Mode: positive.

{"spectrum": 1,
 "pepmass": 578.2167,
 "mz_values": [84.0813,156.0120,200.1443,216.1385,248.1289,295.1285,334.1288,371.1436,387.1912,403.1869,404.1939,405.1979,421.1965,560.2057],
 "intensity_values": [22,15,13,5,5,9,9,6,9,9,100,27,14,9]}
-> Unknown. Eluted at 4.0 min.

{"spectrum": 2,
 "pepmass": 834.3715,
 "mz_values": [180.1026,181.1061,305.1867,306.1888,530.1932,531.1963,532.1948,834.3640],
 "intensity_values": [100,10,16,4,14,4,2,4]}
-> No annotation. Eluted at 4.1 min.

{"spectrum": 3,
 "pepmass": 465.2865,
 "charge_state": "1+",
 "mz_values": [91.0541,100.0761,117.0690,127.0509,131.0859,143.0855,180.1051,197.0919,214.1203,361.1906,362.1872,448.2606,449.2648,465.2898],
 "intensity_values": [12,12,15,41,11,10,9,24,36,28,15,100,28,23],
 "ann": ["C7H7+","C5H10NO+","","C5H7N2O2+","C10H11+","C11H11+","","C9H13N2O3+","C9H16N3O3+","C23H25N2O2+","C22H24N3O2+","C27H34N3O3+ loss of NH3","","C27H37N4O3+ (precursor)"]}
-> Composition C27H37N4O3+; not identified further. Confidence 0.92. Eluted at 4.2 min.

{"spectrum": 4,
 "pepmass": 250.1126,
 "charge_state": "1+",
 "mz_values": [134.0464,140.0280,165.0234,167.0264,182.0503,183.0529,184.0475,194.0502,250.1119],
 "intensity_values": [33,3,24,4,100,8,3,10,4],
 "ann": ["C5H4N5+","","C6H5N4S+ loss of C5H11N","","C6H8N5S+ loss of C5H8","","","C7H8N5S+ loss of C4H8","C11H16N5S+ (precursor)"]}
-> C11H16N5S+; most likely C11H15N5S as [M+H]+. No structure assigned. Class: Imidazopyrimidines. Confidence 0.98. Eluted at 4.4 min.
Candidates for C11H15N5S [M+H]+, with the chance of each: N-(3-methylbut-2-enyl)-2-methylsulfanyl-7H-purin-6-amine, CSc1nc(NCC=C(C)C)c2[nH]cnc2n1, p=34% | none of these, p=66%

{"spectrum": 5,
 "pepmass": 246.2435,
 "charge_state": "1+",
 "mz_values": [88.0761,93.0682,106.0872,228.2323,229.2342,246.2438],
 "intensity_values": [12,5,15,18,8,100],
 "ann": ["","","","C14H30NO+ loss of H2O","","C14H32NO2+ (precursor)"]}
-> Composition C14H32NO2+; not identified further. Class: Fatty Acyls. Confidence 1.00. Eluted at 4.5 min.

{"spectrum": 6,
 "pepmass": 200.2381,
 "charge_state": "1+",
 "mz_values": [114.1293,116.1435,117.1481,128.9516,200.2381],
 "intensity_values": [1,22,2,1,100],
 "ann": ["","C7H18N+ loss of C6H12","","","C13H30N+ (precursor)"]}
-> Composition C13H30N+; not identified further. Class: Organonitrogen compounds. Confidence 1.00. Eluted at 4.6 min.

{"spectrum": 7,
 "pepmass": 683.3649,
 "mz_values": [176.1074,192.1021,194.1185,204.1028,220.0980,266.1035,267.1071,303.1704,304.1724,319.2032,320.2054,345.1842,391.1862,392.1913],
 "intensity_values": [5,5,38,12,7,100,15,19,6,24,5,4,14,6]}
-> Unknown. Eluted at 4.7 min.

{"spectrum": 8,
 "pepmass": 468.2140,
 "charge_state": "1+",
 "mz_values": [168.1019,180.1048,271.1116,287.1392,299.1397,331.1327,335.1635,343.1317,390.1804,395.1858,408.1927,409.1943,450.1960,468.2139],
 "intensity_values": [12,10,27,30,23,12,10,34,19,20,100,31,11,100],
 "ann": ["C9H14NO2+","","","C16H19N2O3+","C17H19N2O3+","","C20H21N3O2+•","C18H19N2O5+","C20H26N2O6+•","C24H27O5+ loss of CH3N3O","C23H26N3O4+ loss of C2H4O2","","","C25H30N3O6+ (precursor)"]}
-> C25H30N3O6+; most likely C25H29N3O6 as [M+H]+. No structure assigned. Confidence 0.96. Eluted at 4.7 min.
Candidates for C25H29N3O6 [M+H]+, with the chance of each: CCC1=C(C)C(=Cc2[nH]c(C=C3NC(=O)C(C)=C3CCC(=O)O)c(CCC(=O)O)c2C)NC1=O (in silico), p=10% | CCC1=C(C)C(=O)NC1=Cc1[nH]c(C=C2NC(=O)C(C)=C2CCC(=O)O)c(CCC(=O)O)c1C (in silico), p=3% | none of these, p=87%

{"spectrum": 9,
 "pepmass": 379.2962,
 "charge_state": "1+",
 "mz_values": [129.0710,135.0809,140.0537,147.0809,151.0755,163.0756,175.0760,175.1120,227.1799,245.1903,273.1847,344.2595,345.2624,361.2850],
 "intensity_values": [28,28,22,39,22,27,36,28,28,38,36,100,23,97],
 "ann": ["C10H9+","C9H11O+","","C10H11O+","C9H11O2+","C10H11O2+","C11H11O2+","C12H15O+","","C17H25O+","","C22H34NO2+ loss of H2O + NH3","","C22H37N2O2+ loss of H2O"]}
-> C22H39N2O3+; most likely C22H38N2O3 as [M+H]+. No structure assigned. Confidence 0.87. Eluted at 4.8 min.

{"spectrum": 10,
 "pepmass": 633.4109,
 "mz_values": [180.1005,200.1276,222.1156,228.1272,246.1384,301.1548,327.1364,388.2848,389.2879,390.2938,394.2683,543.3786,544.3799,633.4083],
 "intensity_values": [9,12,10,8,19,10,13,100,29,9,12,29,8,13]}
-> Unknown. Eluted at 4.8 min.

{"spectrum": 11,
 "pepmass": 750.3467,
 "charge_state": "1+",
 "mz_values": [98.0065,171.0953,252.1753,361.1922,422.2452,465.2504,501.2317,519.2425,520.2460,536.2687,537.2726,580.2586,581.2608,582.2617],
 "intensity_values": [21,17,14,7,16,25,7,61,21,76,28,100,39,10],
 "ann": ["C4H4NS+","C8H15N2S+","","","","","","","","","","","",""]}
-> C38H52N7O5S2+; most likely C38H51N7O5S2 as [M+H]+. No structure assigned. Class: Carboxylic acids and derivatives. Confidence 0.98. Eluted at 5.1 min.
Candidates for C38H51N7O5S2 [M+H]+, with the chance of each: CC(C)c1nc(CN(C)C(=O)NC(CCNCCO)C(=O)NC(CCC(Cc2ccccc2)NC(=O)OCc2cncs2)Cc2ccccc2)cs1, p=47% | none of these, p=53%

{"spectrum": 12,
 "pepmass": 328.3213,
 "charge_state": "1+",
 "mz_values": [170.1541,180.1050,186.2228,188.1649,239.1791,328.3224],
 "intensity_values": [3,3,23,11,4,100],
 "ann": ["C10H20NO+","","C12H28N+","C10H22NO2+","","C20H42NO2+ (precursor)"]}
-> Composition C20H42NO2+; not identified further. Confidence 0.99. Eluted at 5.3 min.

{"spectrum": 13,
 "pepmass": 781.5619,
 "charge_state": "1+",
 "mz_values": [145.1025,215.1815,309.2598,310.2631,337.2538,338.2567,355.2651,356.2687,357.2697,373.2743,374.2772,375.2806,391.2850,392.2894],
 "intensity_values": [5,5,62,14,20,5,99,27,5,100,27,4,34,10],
 "ann": ["C11H13+","","C23H33+","","C24H33O+","","C24H35O2+","","","C24H37O3+","","","C24H39O4+",""]}
-> Composition C48H77O8+; not identified further. Confidence 1.00. Eluted at 5.6 min.

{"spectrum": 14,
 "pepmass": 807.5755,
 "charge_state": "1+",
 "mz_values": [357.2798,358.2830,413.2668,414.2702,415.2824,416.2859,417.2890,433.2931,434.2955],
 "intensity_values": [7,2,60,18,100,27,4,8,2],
 "ann": ["C24H37O2+","","C24H38NaO4+","","C24H40NaO4+","","","",""]}
-> Composition C48H80NaO8+; not identified further. Class: Steroids and steroid derivatives. Confidence 1.00. Eluted at 5.9 min.

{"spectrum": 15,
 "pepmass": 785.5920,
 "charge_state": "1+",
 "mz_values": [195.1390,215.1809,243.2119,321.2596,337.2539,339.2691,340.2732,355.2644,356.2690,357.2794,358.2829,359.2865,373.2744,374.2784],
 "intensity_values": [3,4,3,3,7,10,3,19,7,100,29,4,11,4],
 "ann": ["","","","","C24H33O+","C24H35O+","","C24H35O2+","","C24H37O2+","","","C24H37O3+",""]}
-> Composition C48H81O8+; not identified further. Confidence 1.00. Eluted at 5.9 min.
Candidates for C24H40O4 [2M+H]+, with the chance of each: Deoxycholic acid, CC(CCC(=O)O)C1CCC2C3CCC4CC(O)CCC4(C)C3CC(O)C12C, p=30% | ChenoDeoxyCholic acid, CC(CCC(=O)O)C1CCC2C3C(O)CC4CC(O)CCC4(C)C3CCC12C, p=13% | Hyodeoxycholic acid, CC(CCC(=O)O)C1CCC2C3CC(O)C4CC(O)CCC4(C)C3CCC12C, p=5% | CC(CCC(=O)O)C1CCC2C3CCC4CC(O)CCC4(C)C3C(O)CC12C, p=4% | 1beta,3alpha-Dihydroxy-5beta-cholan-24-oic Acid, CC(CCC(=O)O)C1CCC2C3CCC4CC(O)CC(O)C4(C)C3CCC12C, p=3% | none of these, p=45%

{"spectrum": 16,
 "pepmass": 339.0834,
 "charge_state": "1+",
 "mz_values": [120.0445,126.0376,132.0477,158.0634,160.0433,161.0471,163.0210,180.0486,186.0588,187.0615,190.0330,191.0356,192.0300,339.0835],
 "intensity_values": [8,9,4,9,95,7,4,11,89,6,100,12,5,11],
 "ann": ["C7H6NO+","C6H8NS+","C5H10NOS+","C7H12NOS+","C6H10NO2S+","","","C9H10NOS+","C8H12NO2S+","","C10H8NOS+","","","C15H19N2O3S2+ (precursor)"]}
-> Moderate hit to Pyochelin Methyl Ester, COC(=O)C1CSC(C2CSC(c3ccccc3O)=N2)N1C; C15H18N2O3S2 as [M+H]+. The formula is firmer than the structure. Eluted at 6.0 min.

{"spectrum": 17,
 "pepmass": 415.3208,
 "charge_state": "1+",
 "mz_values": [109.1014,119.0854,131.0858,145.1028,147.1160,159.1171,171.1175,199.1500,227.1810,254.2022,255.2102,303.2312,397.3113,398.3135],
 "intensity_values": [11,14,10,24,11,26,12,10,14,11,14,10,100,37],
 "ann": ["C8H13+","C9H11+","C10H11+","","","C12H15+","C13H15+","C15H19+","C17H23+","","","","C27H41O2+ loss of H2O",""]}
-> Composition C27H43O3+; not identified further. Possibly formed in the source. Confidence 0.95. Eluted at 6.0 min.

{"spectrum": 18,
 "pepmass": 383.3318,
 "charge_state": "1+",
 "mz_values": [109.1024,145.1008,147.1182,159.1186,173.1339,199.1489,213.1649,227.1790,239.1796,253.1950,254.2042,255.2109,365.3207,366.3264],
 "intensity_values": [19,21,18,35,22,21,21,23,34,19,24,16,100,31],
 "ann": ["C8H13+","C11H13+","C11H15+","","C13H17+","C15H19+","C16H21+","","C18H23+","C19H25+","C19H26+•","C19H27+","C27H41+ loss of H2O",""]}
-> C27H43O+; most likely C27H46O3 as [M+H-2H2O]+. No structure assigned. Class: Steroids and steroid derivatives. Confidence 0.90. Eluted at 6.0 min.

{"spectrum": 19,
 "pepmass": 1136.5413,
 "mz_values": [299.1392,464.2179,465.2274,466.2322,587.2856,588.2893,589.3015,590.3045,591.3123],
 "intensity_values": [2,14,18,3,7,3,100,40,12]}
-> No confident match or formula. Eluted at 6.3 min.

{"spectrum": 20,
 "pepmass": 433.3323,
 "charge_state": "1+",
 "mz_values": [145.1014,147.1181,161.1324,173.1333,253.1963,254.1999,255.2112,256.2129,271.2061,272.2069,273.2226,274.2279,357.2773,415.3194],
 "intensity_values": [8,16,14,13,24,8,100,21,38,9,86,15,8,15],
 "ann": ["C11H13+","C11H15+","C12H17+","C13H17+","","","C19H27+","","C19H27O+","","C19H29O+","","",""]}
-> C27H45O4+; most likely C27H44O4 as [M+H]+. No structure assigned. Confidence 0.95. Eluted at 6.9 min.

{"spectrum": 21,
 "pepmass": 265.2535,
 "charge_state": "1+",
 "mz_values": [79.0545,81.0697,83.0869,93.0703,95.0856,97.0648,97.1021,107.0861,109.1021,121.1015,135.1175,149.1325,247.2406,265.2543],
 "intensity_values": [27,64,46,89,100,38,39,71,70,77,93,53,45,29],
 "ann": ["C6H7+","C6H9+","","C7H9+","C7H11+","C6H9O+","C7H13+","C8H11+","C8H13+","C9H13+","C10H15+","C11H17+","","C18H33O+ (precursor)"]}
-> Composition C18H33O+; not identified further. Confidence 1.00. Eluted at 7.0 min.

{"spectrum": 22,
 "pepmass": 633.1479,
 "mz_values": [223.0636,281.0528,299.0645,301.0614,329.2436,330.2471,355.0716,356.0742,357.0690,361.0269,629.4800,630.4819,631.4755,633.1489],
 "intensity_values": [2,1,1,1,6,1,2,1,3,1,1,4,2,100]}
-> No annotation. Eluted at 8.8 min.

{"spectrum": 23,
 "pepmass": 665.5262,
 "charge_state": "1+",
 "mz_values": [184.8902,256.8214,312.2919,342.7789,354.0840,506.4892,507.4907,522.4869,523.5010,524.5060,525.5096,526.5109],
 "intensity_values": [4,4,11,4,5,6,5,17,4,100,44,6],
 "ann": ["","","C19H38NO2+","","","","C32H63N2O2+","","","C33H66NO3+","",""]}
-> C35H74N2O7P+; most likely C35H73N2O7P as [M+H]+. No structure assigned. Class: Organic phosphoric acids and derivatives. Confidence 0.97. Eluted at 8.9 min.

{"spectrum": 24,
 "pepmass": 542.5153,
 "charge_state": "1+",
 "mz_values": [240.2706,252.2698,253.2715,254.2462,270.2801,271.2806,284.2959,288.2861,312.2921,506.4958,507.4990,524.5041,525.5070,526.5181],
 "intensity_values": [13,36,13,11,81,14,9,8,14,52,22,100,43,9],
 "ann": ["C16H34N+","C17H34N+","","","C17H36NO+","","C18H38NO+","","C19H38NO2+","C33H64NO2+ loss of 2 H2O","","C33H66NO3+ loss of H2O","",""]}
-> C33H68NO4+; most likely C33H67NO4 as [M+H]+. No structure assigned. Class: Sphingolipids. Confidence 0.96. Eluted at 9.8 min.

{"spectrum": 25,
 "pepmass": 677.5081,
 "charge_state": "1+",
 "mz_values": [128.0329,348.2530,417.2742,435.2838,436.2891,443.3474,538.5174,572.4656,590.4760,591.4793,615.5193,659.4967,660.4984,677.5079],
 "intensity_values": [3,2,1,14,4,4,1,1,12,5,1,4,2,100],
 "ann": ["C3H7NNaO3+","","C22H38N2NaO4+","C22H40N2NaO5+","","","","C34H63NNaO4+","C34H65NNaO5+ loss of C3H5NO2","","","C37H68N2NaO6+ loss of H2O","","C37H70N2NaO7+ (precursor)"]}
-> C37H70N2NaO7+; most likely C37H70N2O7 as [M+Na]+. No structure assigned. Class: Carboxylic acids and derivatives. Confidence 0.98. Eluted at 10.0 min.
Candidates for C37H70N2O7 [M+Na]+, with the chance of each: CC(C)CCCCCCCCCCCC(=O)OC(CCCCCCCCCCCC(C)C)CC(=O)NCC(=O)NC(CO)C(=O)O, p=48% | NAGlySer 15:0/17:0, CCCCCCCCCCCCCCC(=O)OC(CCCCCCCC)CCCCCCCC(=O)NCC(=O)NC(CO)C(=O)O, p=7% | CCCC(C)CCCCCCCCCC(CC(=O)NCC(=O)NC(CO)C(=O)O)OC(=O)CCCCCCCCCCCC(C)C, p=5% | none of these, p=40%

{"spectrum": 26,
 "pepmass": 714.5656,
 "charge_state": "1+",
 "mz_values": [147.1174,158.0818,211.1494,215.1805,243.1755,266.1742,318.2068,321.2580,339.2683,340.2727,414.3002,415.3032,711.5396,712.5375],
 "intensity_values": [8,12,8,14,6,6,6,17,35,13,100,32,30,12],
 "ann": ["C11H15+","C7H12NO3+","C16H19+","C16H23+","C17H23O+","","C19H28NO3+","C24H33+","C24H35O+","","C26H40NO3+","","",""]}
-> C44H76NO6+; most likely C44H75NO6 as [M+H]+. No structure assigned. Class: Steroids and steroid derivatives. Confidence 0.93. Eluted at 10.2 min.
Candidates for C44H75NO6 [M+H]+, with the chance of each: CCCCCCCCC=CCCCCCCCC(=O)OC1CCC2(C)C(CCC3C2CC(O)C2(C)C(C(C)CCC(=O)NCC(=O)O)CCC32)C1 (in silico), p=14% | none of these, p=86%

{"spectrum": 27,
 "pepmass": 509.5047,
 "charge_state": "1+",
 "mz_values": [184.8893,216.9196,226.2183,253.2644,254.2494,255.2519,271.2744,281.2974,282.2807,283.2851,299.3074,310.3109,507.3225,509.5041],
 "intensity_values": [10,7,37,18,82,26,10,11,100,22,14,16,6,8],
 "ann": ["","","C14H28NO+","C16H33N2+","C16H32NO+","","C16H35N2O+","C18H37N2+","C18H36NO+","","C18H39N2O+","C20H40NO+","","C32H65N2O2+ (precursor)"]}
-> C32H65N2O2+; most likely C32H64N2O2 as [M+H]+. No structure assigned. Class: Fatty Acyls. Confidence 0.94. Eluted at 10.5 min.
Candidates for C32H64N2O2 [M+H]+, with the chance of each: N-[2-(tetradecanoylamino)ethyl]hexadecanamide, CCCCCCCCCCCCCCCC(=O)NCCNC(=O)CCCCCCCCCCCCC, p=50% | none of these, p=50%

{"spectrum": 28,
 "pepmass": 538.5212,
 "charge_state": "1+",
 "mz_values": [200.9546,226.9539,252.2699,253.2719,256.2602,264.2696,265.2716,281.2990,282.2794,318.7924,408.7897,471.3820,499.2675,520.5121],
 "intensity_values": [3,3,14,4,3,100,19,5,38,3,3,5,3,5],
 "ann": ["","","C17H34N+","","","C18H34N+","","","C18H36NO+","","","","","C34H66NO2+ loss of H2O"]}
-> [M+H]+ of Cer 18:1;O2/16:0, C34H67NO3 (rule-based lipid annotation). Eluted at 10.6 min.

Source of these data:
Sample origin: Homo sapiens
Acquired on: maXis
Preparation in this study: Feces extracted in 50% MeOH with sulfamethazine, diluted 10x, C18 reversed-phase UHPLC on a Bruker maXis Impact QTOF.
Material: feces
Extract: 50% methanol
Clinical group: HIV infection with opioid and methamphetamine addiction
Method: C18 RP-UHPLC, Bruker maXis Impact
Treatment: no buffer
Dataset: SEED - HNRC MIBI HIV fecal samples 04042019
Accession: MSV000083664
